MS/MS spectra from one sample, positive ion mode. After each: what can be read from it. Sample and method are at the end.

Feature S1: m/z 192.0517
76.0028 2
122.0350 2 C5H4N3O+ (C2H2N2O lost)
124.0504 6 C5H6N3O+ (C2N2O lost)
140.0455 3
147.0303 15
149.0458 19 C6H5N4O+ (HNCO lost)
164.0562 3 C6H6N5O+ (CO lost)
164.0705 2
165.0406 3 C6H5N4O2+ (HCN lost)
166.9461 4
167.0569 2
179.9494 2
192.0515 100 C7H6N5O2+ precursor
Call: Likely formula C7H5N5O2 ([M+H]+, ion C7H6N5O2+). Estimated probability 0.94. Elutes at 77 s.
Structure candidates for C7H5N5O2 [M+H]+, most likely first: 7-amino-8H-pyrazino[2,3-e][1,3]diazepine-5,9-dione, Nc1nc(=O)c2nccnc2c(=O)[nH]1, p=0.17 | 2-amino-4-oxo-1H-pteridine-6-carbaldehyde, Nc1nc(=O)c2nc(C=O)cnc2[nH]1, p=0.15 | ADG, NC(=O)C1=C2C(=O)N=C(N)N=C2N=C1, p=0.09 | something else, p=0.59

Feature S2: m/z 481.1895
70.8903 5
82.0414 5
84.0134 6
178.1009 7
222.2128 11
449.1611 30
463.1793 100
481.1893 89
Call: Unassigned. Elutes at 78 s.

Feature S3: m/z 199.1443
55.0550 3
69.0705 3
70.0658 5 C4H8N+
72.0450 6 C3H6NO+
74.0971 68 C4H12N+
83.0862 7 C6H11+
98.0606 18 C5H8NO+
100.0761 24 C5H10NO+ (C5H9NO lost)
139.1230 6 C8H15N2+ (C2H4O2 lost)
140.1071 100 C8H14NO+ (C2H5NO lost)
153.1024 4
157.1335 40 C8H17N2O+ (C2H2O lost)
163.0877 2
181.0978 3
181.1342 2
193.9482 2
194.9437 7
199.1450 22 C10H19N2O2+ precursor
Call: The ion is C10H19N2O2+. Estimated probability 1.00. Elutes at 81 s.

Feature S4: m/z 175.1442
54.9359 4
70.0658 5 C4H8N+
71.0512 4
72.0452 15 C3H6NO+
72.0816 17 C4H10N+
89.9643 4
93.8674 4
97.0651 4 C6H9O+ (C2H10N2O lost)
98.0970 5 C6H12N+ (C2H7NO2 lost)
114.0916 100 C6H12NO+ (C2H7NO lost)
115.0951 5
116.1071 20 C6H14NO+ (C2H5NO lost)
133.0846 6
157.0771 7
175.1455 47 C8H19N2O2+ precursor
Call: Likely formula C8H18N2O2 ([M+H]+, ion C8H19N2O2+). Estimated probability 0.97. Elutes at 83 s.
Structure candidates for C8H18N2O2 [M+H]+, most likely first: CC(=O)NCCCCNCCO (in silico), p=0.22 | something else, p=0.78

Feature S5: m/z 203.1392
60.0452 2
72.0451 15 C3H6NO+
72.0814 25 C4H10N+
74.0606 8 C3H8NO+
86.0975 1
98.0969 3
100.0762 2
114.0917 100 C6H12NO+ (C3H7NO2 lost)
116.1073 13 C6H14NO+ (C3H5NO2 lost)
133.1340 1
143.1181 6 C7H15N2O+ (C2H4O2 lost)
144.1020 31 C7H14NO2+ (C2H5NO lost)
157.1335 2
161.1286 12 C7H17N2O2+ (C2H2O lost)
175.1443 29 C8H19N2O2+ (CO lost)
185.1287 33 C9H17N2O2+ (H2O lost)
203.1402 7 C9H19N2O3+ precursor
Call: Likely formula C9H18N2O3 ([M+H]+, ion C9H19N2O3+). Class: Carboxylic acids and derivatives. Estimated probability 0.95. Elutes at 83 s.

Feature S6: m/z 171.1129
55.0549 2
70.0658 2
72.0450 13 C3H6NO+ (C5H9NO lost)
83.0861 4
84.0813 14 C5H10N+ (C3H5NO2 lost)
89.0714 15 C3H9N2O+ (C5H6O lost)
111.0919 3
112.0761 3
129.1024 100 C6H13N2O+ (C2H2O lost)
153.1023 8 C8H13N2O+ (H2O lost)
171.1133 8 C8H15N2O2+ precursor
Call: Likely formula C8H14N2O2 ([M+H]+, ion C8H15N2O2+). Estimated probability 0.94. Elutes at 86 s.
Structure candidates, most likely first: N-(2-oxoazepan-3-yl)acetamide, CC(=O)NC1CCCCNC1=O as [M+H]+, p=0.35 | N-[(3R)-1-methyl-2-oxopiperidin-3-yl]acetamide, CC(=O)NC1CCCN(C)C1=O as [M+H]+, p=0.13 | N-alpha-acetyllysine, CC(=O)NC(CCCCN)C(=O)O as [M+H-H2O]+, p=0.07 | something else, p=0.45

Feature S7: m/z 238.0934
124.0506 4 C5H6N3O+
149.0465 2 C6H5N4O+ (C3H7NO2 lost)
165.0644 4
165.0772 3 C7H9N4O+ (C2H3NO2 lost)
175.0613 3 C8H7N4O+ (CH5NO2 lost)
177.0641 28 C7H7N5O+•
178.0724 71 C7H8N5O+ (C2H4O2 lost)
179.0564 4 C7H7N4O2+ (C2H5NO lost)
185.0461 4 C9H5N4O+ (2 H2O + NH3 lost)
191.0805 4
192.0879 40 C8H10N5O+ (CH2O2 lost)
193.0583 5
193.0727 6 C8H9N4O2+ (CH3NO lost)
194.0672 40 C7H8N5O2+ (C2H4O lost)
202.0722 13 C9H8N5O+ (2 H2O lost)
220.0829 100 C9H10N5O2+ (H2O lost)
221.0661 7
238.0937 86 C9H12N5O3+ precursor
Call: [M+H]+ of Biopterin (C9H11N5O3); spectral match. CC(O)C(O)c1cnc2[nH]c(N)nc(=O)c2n1. Belongs to Pteridines and derivatives. Elutes at 90 s.

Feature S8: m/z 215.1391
70.0658 1
72.0814 3
84.0813 1
86.0606 4
114.0552 12 C5H8NO2+
114.0915 1
138.0913 2
155.1179 13 C8H15N2O+ (C2H4O2 lost)
156.1019 100 C8H14NO2+ (C2H5NO lost)
173.1285 50 C8H17N2O2+ (C2H2O lost)
197.1284 3
215.1392 18 C10H19N2O3+ precursor
Call: The ion is C10H19N2O3+. Estimated probability 1.00. Elutes at 93 s.

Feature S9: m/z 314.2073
72.0814 23 C4H10N+
84.0813 22 C5H10N+
86.0971 15 C5H12N+
109.0652 19 C7H9O+
110.0968 16 C7H12N+
114.0918 10 C6H12NO+
118.0865 16 C5H12NO2+
126.0915 34 C7H12NO+
127.1232 55 C7H15N2+
137.1077 16 C8H13N2+
155.1180 19 C8H15N2O+
169.1336 100 C9H17N2O+
182.0496 28
226.1438 26 C12H20NO3+ (C3H8N2O lost)
243.1702 11 C12H23N2O3+ (C3H5NO lost)
268.2020 11 C14H26N3O2+ (CH2O2 lost)
286.2122 84 C14H28N3O3+ (CO lost)
314.2072 26 C15H28N3O4+ precursor
Call: The ion is C15H28N3O4+. Class: Carboxylic acids and derivatives. Estimated probability 0.99. Elutes at 94 s.

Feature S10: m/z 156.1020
55.0548 5 C4H7+
57.0342 19 C3H5O+ (C5H9NO lost)
67.0550 8 C5H7+ (C3H7NO2 lost)
72.0814 100 C4H10N+ (C4H4O2 lost)
84.0810 4
86.0606 19 C4H8NO+ (C4H6O lost)
86.0971 23 C5H12N+ (C3H2O2 lost)
93.0703 4
95.0861 10 C7H11+ (CH3NO2 lost)
96.0525 4
100.1124 6 C6H14N+ (C2O2 lost)
113.0967 7 C7H13O+ (HNCO lost)
114.0553 32 C5H8NO2+ (C3H6 lost)
128.1073 31 C7H14NO+ (CO lost)
132.9783 9
138.0913 6 C8H12NO+ (H2O lost)
139.0754 12 C8H11O2+ (NH3 lost)
156.1018 78 C8H14NO2+ precursor
Call: The ion is C8H14NO2+. Estimated probability 1.00. Elutes at 95 s.

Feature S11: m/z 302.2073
72.0815 13 C4H10N+
81.0700 7 C6H9+
84.0449 10 C4H6NO+
84.0813 17 C5H10N+
86.0965 17 C5H12N+
102.0917 19 C5H12NO+
109.0649 19 C7H9O+
114.0915 7 C6H12NO+
118.0862 12 C5H12NO2+
125.1079 29 C7H13N2+
126.0917 96 C7H12NO+
143.1180 13 C7H15N2O+
185.1282 24 C9H17N2O2+
225.1597 9 C12H21N2O2+ (C2H7NO2 lost)
226.1443 13 C12H20NO3+ (C2H8N2O lost)
238.1908 12
284.1970 100 C14H26N3O3+ (H2O lost)
302.2061 7 C14H28N3O4+ precursor
Call: Likely formula C14H27N3O4 ([M+H]+, ion C14H28N3O4+). Estimated probability 0.96. Elutes at 99 s.

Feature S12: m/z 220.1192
67.0548 1
90.0554 2
136.0618 100 C5H6N5+ (C5H8O lost)
148.0618 3
159.0667 1
185.0822 6 C10H9N4+ (H2O + NH3 lost)
202.1085 10 C10H12N5+ (H2O lost)
220.1192 23 C10H14N5O+ precursor
Call: The ion is C10H14N5O+. Class: Imidazopyrimidines. Estimated probability 1.00. Elutes at 100 s.

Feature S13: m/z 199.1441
55.0549 2
60.0451 4
72.0450 21 C3H6NO+
72.0814 19 C4H10N+
74.0970 34 C4H12N+
83.0862 2
84.0813 14 C5H10N+
86.0606 11 C4H8NO+
100.0761 10 C5H10NO+ (C5H9NO lost)
114.0916 100 C6H12NO+ (C4H7NO lost)
140.1071 2
143.1178 7 C7H15N2O+ (C3H4O lost)
157.1334 6 C8H17N2O+ (C2H2O lost)
158.1179 1
193.9471 2
194.9441 5
199.1441 74 C10H19N2O2+ precursor
Call: The ion is C10H19N2O2+. Estimated probability 0.97. Elutes at 102 s.

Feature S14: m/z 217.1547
72.0450 14 C3H6NO+
72.0814 29 C4H10N+
76.0763 3
84.0813 4 C5H10N+
86.0606 4
88.0762 5 C4H10NO+
112.1125 2
114.0916 100 C6H12NO+
130.1228 24 C7H16NO+ (C3H5NO2 lost)
143.1180 2
147.1492 3
157.1336 12 C8H17N2O+ (C2H4O2 lost)
158.1176 45 C8H16NO2+ (C2H5NO lost)
171.1491 3
175.1442 17 C8H19N2O2+ (C2H2O lost)
189.1597 67 C9H21N2O2+ (CO lost)
199.1441 36 C10H19N2O2+ (H2O lost)
217.1547 18 C10H21N2O3+ precursor
Call: The ion is C10H21N2O3+. Class: Carboxylic acids and derivatives. Estimated probability 1.00. Elutes at 102 s.

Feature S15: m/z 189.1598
60.0451 2
72.0450 19 C3H6NO+
72.0814 20 C4H10N+
76.0761 4
84.0812 2
112.1124 2
114.0916 100 C6H12NO+ (C3H9NO lost)
130.1228 23 C7H16NO+ (C2H5NO lost)
166.9456 1
167.0559 1
168.0563 5
171.1492 2
172.1330 2
189.1597 96 C9H21N2O2+ precursor
Call: The ion is C9H21N2O2+. Class: Carboximidic acids and derivatives. Estimated probability 0.99. May be an in-source fragment of S14. Elutes at 104 s.

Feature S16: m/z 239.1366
58.8965 1
72.0813 1
73.0473 1
85.0291 3 C4H5O2+
89.0599 1 C4H9O2+
91.0577 2
114.0915 2 C6H12NO+
126.0918 1
148.9559 1
152.0459 1
156.1015 1
160.0508 1
179.0564 28
193.0720 2
203.0563 3
221.0668 22
221.0907 2
239.1366 100 C10H20N2NaO3+ precursor
Call: Likely formula C10H20N2O3 ([M+Na]+, ion C10H20N2NaO3+). Class: Carboxylic acids and derivatives. This ion alone may not settle the call. Estimated probability 0.92. Elutes at 104 s.

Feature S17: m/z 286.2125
70.0294 7 C3H4NO+
72.0813 27 C4H10N+
81.0702 7 C6H9+
83.0861 10 C6H11+
84.0813 39 C5H10N+
98.0605 11 C5H8NO+
109.0650 25 C7H9O+
110.0969 23 C7H12N+
116.0707 7 C5H10NO2+
118.0866 15 C5H12NO2+
126.0916 55 C7H12NO+
127.1232 54 C7H15N2+
169.1335 100 C9H17N2O+
226.1439 21 C12H20NO3+ (C2H8N2 lost)
243.1705 7 C12H23N2O3+ (C2H5N lost)
268.2031 10 C14H26N3O2+ (H2O lost)
269.9776 9
286.2128 28 C14H28N3O3+ precursor
Call: The ion is C14H28N3O3+. Estimated probability 0.95. Elutes at 105 s.

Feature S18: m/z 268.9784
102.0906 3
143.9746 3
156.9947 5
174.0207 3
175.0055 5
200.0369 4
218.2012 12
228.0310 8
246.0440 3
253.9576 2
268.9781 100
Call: Unknown. Elutes at 109 s.

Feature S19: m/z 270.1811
69.0453 26 C3H5N2+
72.0814 5 C4H10N+
81.0706 3
109.0651 23 C7H9O+
111.0919 92 C6H11N2+
114.0918 1
118.0866 1
126.0917 2
153.1024 14 C8H13N2O+
171.1128 19 C8H15N2O2+ (C5H9NO lost)
180.1385 6 C11H18NO+ (C2H6N2O2 lost)
197.1287 1
224.1757 54 C12H22N3O+ (CH2O2 lost)
226.1437 20 C12H20NO3+ (CH4N2 lost)
252.1707 3
270.1811 100 C13H24N3O3+ precursor
Call: The ion is C13H24N3O3+. Class: Carboxylic acids and derivatives. Estimated probability 0.96. Elutes at 123 s.

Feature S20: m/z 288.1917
69.0454 9 C3H5N2+
88.0760 9 C4H10NO+
106.0596 5
109.0647 13 C7H9O+
111.0920 47 C6H11N2+
138.9597 5
153.1018 7 C8H13N2O+
171.1126 21 C8H15N2O2+
224.1758 35 C12H22N3O+ (CH2O2 + H2O lost)
224.2771 8
226.1431 8
270.1812 100 C13H24N3O3+ (H2O lost)
Call: Ion formula probably C13H26N3O4+. Estimated probability 0.79. Elutes at 126 s.

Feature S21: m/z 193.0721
81.0452 5 C4H5N2+
122.0714 2 C6H8N3+ (C2HNO2 lost)
140.0818 7
149.0236 2
151.1115 2
166.0613 25 C7H8N3O2+ (HCN lost)
178.9488 2
193.0721 100 C8H9N4O2+ precursor
Call: The ion is C8H9N4O2+. Estimated probability 0.96. Elutes at 129 s.
Structure candidates for C8H8N4O2 [M+H]+, most likely first: 6,7-dimethyl-1H-pteridine-2,4-dione, Cc1nc2[nH]c(=O)[nH]c(=O)c2nc1C, p=0.23 | 7,8-dimethylpteridine-2,4-dione, Cc1cnc2c(=O)[nH]c(=O)nc-2n1C, p=0.16 | 1,6-dimethylpteridine-2,4-dione, Cc1cnc2c(n1)c(=O)[nH]c(=O)n2C, p=0.03 | Cc1cn(C)c2nc(=O)[nH]c(=O)c-2n1 (in silico), p=0.03 | something else, p=0.55

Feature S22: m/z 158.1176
55.0549 2
69.0341 1
70.0657 6 C4H8N+ (C4H8O2 lost)
86.0606 7 C4H8NO+ (C4H8O lost)
98.0604 100 C5H8NO+ (C3H8O lost)
140.1070 75 C8H14NO+ (H2O lost)
158.1176 28 C8H16NO2+ precursor
Call: Likely formula C8H15NO2 ([M+H]+, ion C8H16NO2+). Class: Pyrrolidines. Estimated probability 0.97. Elutes at 130 s.
Structure candidates for C8H15NO2 [M+H]+, most likely first: 1-(4-hydroxybutyl)pyrrolidin-2-one, O=C1CCCN1CCCCO, p=0.43 | something else, p=0.57

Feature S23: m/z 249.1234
61.9933 2
97.9332 2
182.8822 2
185.1077 30 C12H13N2+ (CH2O2 + H2O lost)
188.0951 4
198.0789 2
203.1171 5
213.1019 7 C13H13N2O+ (2 H2O lost)
216.0890 5
221.1048 5
231.1127 100 C13H15N2O2+ (H2O lost)
231.1333 3
249.1234 83 C13H17N2O3+ precursor
Call: Likely formula C13H16N2O3 ([M+H]+, ion C13H17N2O3+). Estimated probability 0.71. Elutes at 134 s.
Structure candidates for C13H16N2O3 [M+H]+, most likely first: CC1=C(N2CC2)C(=O)C(CCO)=C(N2CC2)C1=O, p=0.07 | Cc1c(CO)c2c(n1C)C(=O)C=C(N(C)C)C2=O, p=0.07 | something else, p=0.86

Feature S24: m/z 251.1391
59.0497 4 C3H7O+
85.0485 2
154.1995 3
159.0917 7 C10H11N2+ (C3H8O3 lost)
173.1076 31 C11H13N2+ (C2H6O3 lost)
174.1156 5
177.1025 4 C10H13N2O+ (C3H6O2 lost)
199.8029 2
205.0155 3
210.0214 4
215.1182 3 C13H15N2O+ (2 H2O lost)
233.1286 62 C13H17N2O2+ (H2O lost)
251.1392 100 C13H19N2O3+ precursor
Call: Likely formula C13H18N2O3 ([M+H]+, ion C13H19N2O3+). Estimated probability 0.85. Elutes at 139 s.
Structure candidates for C13H18N2O3 [M+H]+, most likely first: COC(=O)C=Cc1ncn(C)c1C=CC(C)(C)O, p=0.07 | OCC(O)CN1CCCC(=NO)c2ccccc21, p=0.05 | Cc1cc2nc(CO)n(CC(O)CO)c2cc1C (in silico), p=0.05 | 1-[2-(2,3-dihydroxypropylamino)phenyl]pyrrolidin-2-one, O=C1CCCN1c1ccccc1NCC(O)CO, p=0.03 | something else, p=0.80

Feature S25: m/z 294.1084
73.0290 6 C3H5O2+
86.0969 3
89.8943 2
101.0169 3
134.0714 38 C7H8N3+
162.0662 100 C8H8N3O+
Call: Likely formula C13H15N3O5 ([M+H]+, ion C13H16N3O5+). Estimated probability 0.82. Elutes at 142 s.

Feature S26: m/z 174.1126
57.0342 45 C3H5O+
57.0705 22 C4H9+
85.0653 7 C5H9O+ (C3H7NO2 lost)
87.0809 22 C5H11O+ (C3H5NO2 lost)
89.9642 26
90.9480 5
107.9747 4
114.0916 14 C6H12NO+ (C2H4O2 lost)
117.9586 13
118.0657 14
129.0912 100 C7H13O2+ (CH3NO lost)
132.0810 34
135.9694 10
139.0754 29 C8H11O2+ (H2O + NH3 lost)
144.0815 5
145.0880 6
146.0602 13
159.1039 12
Call: The ion is C8H16NO3+. Estimated probability 0.99. Elutes at 143 s.

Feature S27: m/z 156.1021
57.0342 9 C3H5O+ (C5H9NO lost)
67.0549 2 C5H7+ (C3H7NO2 lost)
69.0705 2 C5H9+ (C3H5NO2 lost)
72.0814 48 C4H10N+ (C4H4O2 lost)
86.0970 100 C5H12N+ (C3H2O2 lost)
93.0704 2
95.0861 3 C7H11+ (CH3NO2 lost)
100.1125 2
111.0808 2
113.0968 1
128.1072 41 C7H14NO+ (CO lost)
132.9604 1
132.9789 2
138.0912 5 C8H12NO+ (H2O lost)
139.0756 6
139.9826 1
156.1017 5 C8H14NO2+ precursor
Call: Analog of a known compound (CCCC(NC(=O)CC)C(=O)O); mass difference -18.0106, -H2O. That gives C8H14NO2+. The scaffold is a hypothesis. Elutes at 144 s.

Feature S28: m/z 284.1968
70.0294 2
72.0814 4 C4H10N+
81.0704 2
83.0609 8 C4H7N2+
83.0861 2
84.0813 1
100.1123 1
109.0651 9 C7H9O+
116.0710 1
125.1075 57 C7H13N2+
126.0915 18 C7H12NO+
167.1179 4 C9H15N2O+
180.1383 2
185.1284 29 C9H17N2O2+ (C5H9NO lost)
226.1437 6 C12H20NO3+ (C2H6N2 lost)
238.1913 27 C13H24N3O+ (CH2O2 lost)
269.9777 3
284.1967 100 C14H26N3O3+ precursor
Call: The ion is C14H26N3O3+. Class: Carboxylic acids and derivatives. Estimated probability 0.99. Elutes at 153 s.

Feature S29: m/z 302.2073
72.0813 5 C4H10N+
81.0704 1
83.0610 3
83.0859 2
84.0446 1
84.0813 9 C5H10N+
109.0651 8 C7H9O+
116.0705 1
118.0865 2
125.1075 30 C7H13N2+
126.0915 36 C7H12NO+
143.1180 13 C7H15N2O+
167.1181 3
180.1383 2
185.1285 19 C9H17N2O2+
226.1438 6 C12H20NO3+ (C2H8N2O lost)
238.1914 17 C13H24N3O+ (CH2O2 + H2O lost)
284.1968 100 C14H26N3O3+ (H2O lost)
Call: Likely formula C14H27N3O4 ([M+H]+, ion C14H28N3O4+). Estimated probability 0.98. Elutes at 159 s.

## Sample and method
Sample origin: Nostoc punctiforme PCC 73102
Instrument: Q Exactive HF
Material: culture supernatant (SPE)
Method: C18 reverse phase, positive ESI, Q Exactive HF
Extract: solid-phase extraction of supernatant
Title: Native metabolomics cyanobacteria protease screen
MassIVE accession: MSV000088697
